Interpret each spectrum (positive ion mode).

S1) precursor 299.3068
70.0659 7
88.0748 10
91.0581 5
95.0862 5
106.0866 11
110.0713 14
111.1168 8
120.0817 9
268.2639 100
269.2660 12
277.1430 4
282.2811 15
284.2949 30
Formula C18H38N2O ([M+H]+), rings plus double bonds: 1. No structure assigned. Retention time: 5.9 min.
Peak formulas, by exact mass: m/z 70.0659 C4H8N+; m/z 95.0862 C7H11+; m/z 111.1168 C8H15+ loss of C10H24N2O; m/z 268.2639 C17H34NO+ loss of CH5N; m/z 282.2811 C18H36NO+ loss of NH3

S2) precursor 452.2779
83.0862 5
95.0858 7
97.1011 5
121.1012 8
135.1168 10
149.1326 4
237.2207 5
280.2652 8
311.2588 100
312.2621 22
[M+H]+ of LPE 16:1, C21H42NO7P (rule-based lipid annotation). Retention time: 6.1 min.
Peak formulas, by exact mass: m/z 83.0862 C6H11+; m/z 95.0858 C7H11+; m/z 97.1011 C7H13+; m/z 121.1012 C9H13+; m/z 135.1168 C10H15+; m/z 149.1326 C11H17+; m/z 280.2652 C18H34NO+ loss of C3H9O6P; m/z 311.2588 C19H35O3+ loss of C2H8NO4P

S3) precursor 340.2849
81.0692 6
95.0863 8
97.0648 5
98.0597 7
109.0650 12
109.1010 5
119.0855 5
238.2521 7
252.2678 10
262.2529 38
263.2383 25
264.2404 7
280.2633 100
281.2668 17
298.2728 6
The ion is C20H38NO3+. Retention time: 6.2 min.
Peak formulas, by exact mass: m/z 81.0692 C6H9+; m/z 95.0863 C7H11+; m/z 97.0648 C6H9O+; m/z 98.0597 C5H8NO+; m/z 109.0650 C7H9O+; m/z 109.1010 C8H13+; m/z 119.0855 C9H11+; m/z 262.2529 C18H32N+ loss of C2H6O3; m/z 263.2383 C18H31O+ loss of C2H7NO2; m/z 280.2633 C18H34NO+ loss of C2H4O2
Structure candidates for C20H37NO3 [M+H]+, most likely first: 0.39 N-[(E,2S)-1-hydroxy-3-oxooctadec-4-en-2-yl]acetamide, CCCCCCCCCCCCCC=CC(=O)C(CO)NC(C)=O; 0.05 N-(4-oxo-6-tridecyloxan-3-yl)acetamide, CCCCCCCCCCCCCC1CC(=O)C(NC(C)=O)CO1; 0.03 CCCCCCCCCCCCCC=CC(=O)C(N)COC(C)=O (in silico); 0.53 other

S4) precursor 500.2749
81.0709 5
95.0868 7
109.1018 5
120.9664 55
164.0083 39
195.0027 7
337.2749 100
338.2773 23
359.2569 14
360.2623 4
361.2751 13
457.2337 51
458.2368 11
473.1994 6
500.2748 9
[M+Na]+ of LPE 18:2, C23H44NO7P. Retention time: 6.3 min.
Peak formulas, by exact mass: m/z 81.0709 C6H9+; m/z 95.0868 C7H11+; m/z 109.1018 C8H13+; m/z 164.0083 C2H8NNaO4P+; m/z 195.0027 C3H9NaO6P+; m/z 337.2749 C21H37O3+ loss of C2H7NNaO4P; m/z 359.2569 C21H36NaO3+ loss of C2H8NO4P; m/z 457.2337 C21H39NaO7P+ loss of C2H5N; m/z 500.2748 precursor

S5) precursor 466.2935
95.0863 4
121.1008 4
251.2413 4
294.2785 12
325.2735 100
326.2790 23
Level 3: LPE 17:1 | C22H44NO7P | [M+H]+. Retention time: 6.4 min.
Peak formulas, by exact mass: m/z 95.0863 C7H11+; m/z 121.1008 C9H13+; m/z 325.2735 C20H37O3+ loss of C2H8NO4P

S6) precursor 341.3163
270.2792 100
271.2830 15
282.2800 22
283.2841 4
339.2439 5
Tentative composition C20H41N2O2+. Retention time: 6.5 min.
Peak formulas, by exact mass: m/z 270.2792 C17H36NO+ loss of C3H5NO; m/z 282.2800 C18H36NO+ loss of C2H5NO

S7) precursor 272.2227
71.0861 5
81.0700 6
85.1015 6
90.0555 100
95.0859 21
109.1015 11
The ion is C15H30NO3+. Likely class: Carboxylic acids and derivatives. Retention time: 6.5 min.
Peak formulas, by exact mass: m/z 71.0861 C5H11+; m/z 81.0700 C6H9+ loss of C9H21NO3; m/z 85.1015 C6H13+ loss of C9H17NO3; m/z 90.0555 C3H8NO2+ loss of C12H22O; m/z 95.0859 C7H11+ loss of C8H19NO3; m/z 109.1015 C8H13+ loss of C7H17NO3

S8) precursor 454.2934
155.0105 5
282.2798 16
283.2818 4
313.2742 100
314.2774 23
Level 3: LPE 16:0 | C21H44NO7P | [M+H]+. Branching and the place of the chain on the backbone are not determined. Retention time: 6.6 min.
Peak formulas, by exact mass: m/z 155.0105 C3H8O5P+; m/z 282.2798 C18H36NO+ loss of C3H9O6P; m/z 313.2742 C19H37O3+ loss of C2H8NO4P

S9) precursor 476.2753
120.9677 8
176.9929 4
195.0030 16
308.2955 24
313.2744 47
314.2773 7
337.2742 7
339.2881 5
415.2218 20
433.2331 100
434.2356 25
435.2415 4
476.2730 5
[M+Na]+ of C21H44NO7P. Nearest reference: LPE 16:0; the fit is partial. Belongs to lysophosphatidylethanolamine. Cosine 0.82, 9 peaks. Retention time: 6.6 min.
Peak formulas, by exact mass: m/z 176.9929 C3H7NaO5P+; m/z 195.0030 C3H9NaO6P+; m/z 313.2744 C19H37O3+ loss of C2H7NNaO4P; m/z 415.2218 C19H37NaO6P+ loss of C2H7NO; m/z 433.2331 C19H39NaO7P+ loss of C2H5N; m/z 476.2730 precursor

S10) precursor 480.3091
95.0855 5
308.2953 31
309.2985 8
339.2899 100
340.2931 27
Lipid: LPE 18:1 (C23H46NO7P, [M+H]+). Retention time: 6.6 min.
Peak formulas, by exact mass: m/z 95.0855 C7H11+; m/z 308.2953 C20H38NO+ loss of C3H9O6P; m/z 339.2899 C21H39O3+ loss of C2H8NO4P

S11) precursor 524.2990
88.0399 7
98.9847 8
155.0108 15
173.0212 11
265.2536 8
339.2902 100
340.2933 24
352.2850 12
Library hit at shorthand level: LPS 18:1 | C24H46NO9P | [M+H]+. Retention time: 6.6 min.
Peak formulas, by exact mass: m/z 88.0399 C3H6NO2+; m/z 98.9847 H4O4P+; m/z 155.0108 C3H8O5P+; m/z 173.0212 C3H10O6P+; m/z 265.2536 C18H33O+; m/z 339.2902 C21H39O3+ loss of C3H8NO6P; m/z 352.2850 C21H38NO3+ loss of C3H9O6P

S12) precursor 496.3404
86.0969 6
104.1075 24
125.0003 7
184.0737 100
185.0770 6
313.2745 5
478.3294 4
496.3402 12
LPC 16:0, C24H50NO7P, [M+H]+; lysophosphatidylcholine by its class-specific fragments. Retention time: 6.7 min.
Peak formulas, by exact mass: m/z 86.0969 C5H12N+; m/z 104.1075 C5H14NO+; m/z 125.0003 C2H6O4P+; m/z 184.0737 C5H15NO4P+; m/z 313.2745 C19H37O3+ loss of C5H14NO4P; m/z 478.3294 C24H49NO6P+ loss of H2O; m/z 496.3402 precursor

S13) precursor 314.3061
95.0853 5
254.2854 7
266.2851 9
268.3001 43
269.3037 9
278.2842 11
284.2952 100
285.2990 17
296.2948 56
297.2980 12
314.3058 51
The ion is C19H40NO2+. Retention time: 6.7 min.
Peak formulas, by exact mass: m/z 95.0853 C7H11+; m/z 254.2854 C17H36N+ loss of C2H4O2; m/z 266.2851 C18H36N+ loss of CH4O2; m/z 268.3001 C18H38N+ loss of CH2O2; m/z 278.2842 C19H36N+ loss of 2 H2O; m/z 284.2952 C18H38NO+ loss of CH2O; m/z 296.2948 C19H38NO+ loss of H2O; m/z 314.3058 precursor
Structure candidates for C19H39NO2 [M+H]+, most likely first: 0.21 2-amino-1-hydroxynonadecan-3-one, CCCCCCCCCCCCCCCCC(=O)C(N)CO; 0.79 other

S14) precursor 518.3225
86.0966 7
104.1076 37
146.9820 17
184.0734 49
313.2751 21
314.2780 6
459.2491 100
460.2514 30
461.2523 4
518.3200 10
[M+Na]+ of C24H50NO7P. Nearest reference: LPC 16:0; the fit is partial. Retention time: 6.7 min.
Peak formulas, by exact mass: m/z 86.0966 C5H12N+; m/z 104.1076 C5H14NO+; m/z 146.9820 C2H5NaO4P+; m/z 313.2751 C19H37O3+; m/z 459.2491 C21H41NaO7P+ loss of C3H9N; m/z 518.3200 precursor

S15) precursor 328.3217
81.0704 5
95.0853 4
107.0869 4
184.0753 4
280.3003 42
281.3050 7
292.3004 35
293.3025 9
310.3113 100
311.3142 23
Ion C20H42NO2+, likely [M+H]+ of C20H41NO2; structure open. Likely class: Organooxygen compounds. Retention time: 6.7 min.
Peak formulas, by exact mass: m/z 81.0704 C6H9+; m/z 95.0853 C7H11+; m/z 107.0869 C8H11+; m/z 280.3003 C19H38N+ loss of CH4O2; m/z 292.3004 C20H38N+ loss of 2 H2O; m/z 310.3113 C20H40NO+ loss of H2O

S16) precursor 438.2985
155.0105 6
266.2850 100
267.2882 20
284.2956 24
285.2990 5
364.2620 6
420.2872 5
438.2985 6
LPE O-16:1, C21H44NO6P, [M+H]+ (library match). The chain is known only by its carbons and double bonds. Compound class: ether lysophosphatidylethanolamine. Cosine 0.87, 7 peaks. Retention time: 6.7 min.
Peak formulas, by exact mass: m/z 155.0105 C3H8O5P+; m/z 266.2850 C18H36N+ loss of C3H9O6P; m/z 284.2956 C18H38NO+ loss of C3H7O5P; m/z 364.2620 C18H39NO4P+ loss of C3H6O2; m/z 420.2872 C21H43NO5P+ loss of H2O; m/z 438.2985 precursor

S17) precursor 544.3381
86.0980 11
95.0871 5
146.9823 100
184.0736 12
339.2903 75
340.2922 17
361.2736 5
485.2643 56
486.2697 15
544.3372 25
Ion C26H52NNaO7P+, likely [M+Na]+ of C26H52NO7P; structure open. Retention time: 6.7 min.
Peak formulas, by exact mass: m/z 146.9823 C2H5NaO4P+; m/z 339.2903 C21H39O3+; m/z 485.2643 C23H43NaO7P+ loss of C3H9N; m/z 544.3372 precursor

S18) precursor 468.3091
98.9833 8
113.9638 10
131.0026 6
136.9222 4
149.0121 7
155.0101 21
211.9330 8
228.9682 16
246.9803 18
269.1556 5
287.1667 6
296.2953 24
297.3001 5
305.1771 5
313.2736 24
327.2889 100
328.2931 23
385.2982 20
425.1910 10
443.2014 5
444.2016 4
Fragments are those of a lysophosphatidylethanolamine. Mass fits LPE 17:0, C22H46NO7P, as [M+H]+. Retention time: 6.8 min.
Peak formulas, by exact mass: m/z 155.0101 C3H8O5P+; m/z 296.2953 C19H38NO+ loss of C3H9O6P; m/z 313.2736 C19H37O3+ loss of C3H10NO4P

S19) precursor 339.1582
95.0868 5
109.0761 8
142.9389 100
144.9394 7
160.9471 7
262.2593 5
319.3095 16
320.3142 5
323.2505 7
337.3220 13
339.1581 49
Unassigned. Retention time: 6.8 min.

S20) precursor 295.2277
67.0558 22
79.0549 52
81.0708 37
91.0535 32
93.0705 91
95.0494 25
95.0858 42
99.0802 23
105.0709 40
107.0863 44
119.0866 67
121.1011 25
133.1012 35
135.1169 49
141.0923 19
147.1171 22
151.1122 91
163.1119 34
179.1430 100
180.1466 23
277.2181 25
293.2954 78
The ion is C18H31O3+. Retention time: 6.8 min.
Peak formulas, by exact mass: m/z 79.0549 C6H7+; m/z 81.0708 C6H9+; m/z 93.0705 C7H9+; m/z 95.0494 C6H7O+; m/z 95.0858 C7H11+; m/z 99.0802 C6H11O+ loss of C12H20O2; m/z 105.0709 C8H9+ loss of C10H22O3; m/z 107.0863 C8H11+ loss of C10H20O3; m/z 119.0866 C9H11+ loss of C9H20O3; m/z 121.1011 C9H13+ loss of C9H18O3; m/z 133.1012 C10H13+ loss of C8H18O3; m/z 135.1169 C10H15+ loss of C8H16O3; m/z 141.0923 C8H13O2+ loss of C10H18O; m/z 147.1171 C11H15+ loss of C7H16O3; m/z 151.1122 C10H15O+ loss of C8H16O2; m/z 163.1119 C11H15O+ loss of C7H16O2; m/z 179.1430 C12H19O+ loss of C6H12O2; m/z 277.2181 C18H29O2+ loss of H2O

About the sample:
Organism or sample type: Homo sapiens
Acquired on: maXis
This injection: extract: methanol; treatment: before tooth brushing; material: saliva; time: time point 1
Project: SEED - Saliva Metabolomics
Tags: SEED, Saliva
